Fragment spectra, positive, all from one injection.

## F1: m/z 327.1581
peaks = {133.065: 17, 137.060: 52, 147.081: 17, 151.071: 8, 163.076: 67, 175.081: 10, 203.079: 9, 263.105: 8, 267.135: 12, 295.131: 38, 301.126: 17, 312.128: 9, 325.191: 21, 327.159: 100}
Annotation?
Composition C20H23O4+; not identified further. Estimated probability 1.00. Retention time: 178 s.
Fragment ions: m/z 327.159 C20H23O4+ (precursor) | m/z 295.131 C19H19O3+ (CH4O lost) | m/z 263.105 C18H15O2+ (C2H8O2 lost) | m/z 163.076 C10H11O2+ (C10H12O2 lost) | m/z 147.081 C10H11O+ (C10H12O3 lost) | m/z 137.060 C8H9O2+ (C12H14O2 lost) | m/z 133.065 C9H9O+ (C11H14O3 lost)
Possible structures for C20H26O6 [M+H-2H2O]+ (probability): Secoisolariciresinol, COc1cc(CC(CO)C(CO)Cc2ccc(O)c(OC)c2)ccc1O, p=0.24 | none of these, p=0.76

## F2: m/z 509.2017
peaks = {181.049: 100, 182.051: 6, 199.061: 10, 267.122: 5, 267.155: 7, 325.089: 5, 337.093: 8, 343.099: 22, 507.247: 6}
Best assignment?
C25H33O11+; most likely C25H32O11 as [M+H]+. No structure assigned. Estimated probability 0.92. Retention time: 199 s.
Fragment ions: m/z 337.093 C16H17O8+ (C9H16O3 lost) | m/z 325.089 C15H17O8+ (C10H16O3 lost) | m/z 267.122 C14H19O5+ | m/z 199.061 C9H11O5+ | m/z 181.049 C9H9O4+

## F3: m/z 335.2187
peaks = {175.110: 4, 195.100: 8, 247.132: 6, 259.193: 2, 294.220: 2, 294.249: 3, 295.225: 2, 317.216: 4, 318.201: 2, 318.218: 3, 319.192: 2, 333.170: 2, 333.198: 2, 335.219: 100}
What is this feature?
Composition C18H32NaO4+; not identified further. This ion alone may not settle the call. Estimated probability 0.98. Retention time: 363 s.
Fragment ions: m/z 335.219 C18H32NaO4+ (precursor) | m/z 319.192 C17H28NaO4+ (CH4 lost) | m/z 259.193 C14H27O4+ (C4H5Na lost) | m/z 247.132 C13H20NaO3+ (C5H12O lost)

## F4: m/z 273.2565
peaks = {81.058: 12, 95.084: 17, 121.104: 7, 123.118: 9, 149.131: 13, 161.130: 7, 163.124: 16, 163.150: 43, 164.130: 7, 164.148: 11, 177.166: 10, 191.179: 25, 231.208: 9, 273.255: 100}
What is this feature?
Composition C20H33+; not identified further. Estimated probability 0.94. Retention time: 452 s.
Fragment ions: m/z 273.255 C20H33+ (precursor) | m/z 231.208 C17H27+ (C3H6 lost) | m/z 191.179 C14H23+ (C6H10 lost) | m/z 177.166 C13H21+ (C7H12 lost) | m/z 163.150 C12H19+ (C8H14 lost) | m/z 149.131 C11H17+ (C9H16 lost) | m/z 123.118 C9H15+ (C11H18 lost) | m/z 95.084 C7H11+ (C13H22 lost)

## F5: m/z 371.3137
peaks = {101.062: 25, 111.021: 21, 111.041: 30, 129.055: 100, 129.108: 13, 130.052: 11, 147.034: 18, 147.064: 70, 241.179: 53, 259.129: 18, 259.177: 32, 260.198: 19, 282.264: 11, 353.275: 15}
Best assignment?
Composition C22H43O4+; not identified further. Estimated probability 0.97. Retention time: 504 s.
Fragment ions: m/z 241.179 C14H25O3+ (C8H18O lost) | m/z 147.064 C6H11O4+ | m/z 129.055 C6H9O3+

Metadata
Organism: Homo sapiens
MS platform: maXis
This injection: extract: 80% methanol; material: skin swab; method: reverse phase C18, positive ESI, maXis II; treatment: decomposition of donor body outdoors; clinical group: deceased
Title: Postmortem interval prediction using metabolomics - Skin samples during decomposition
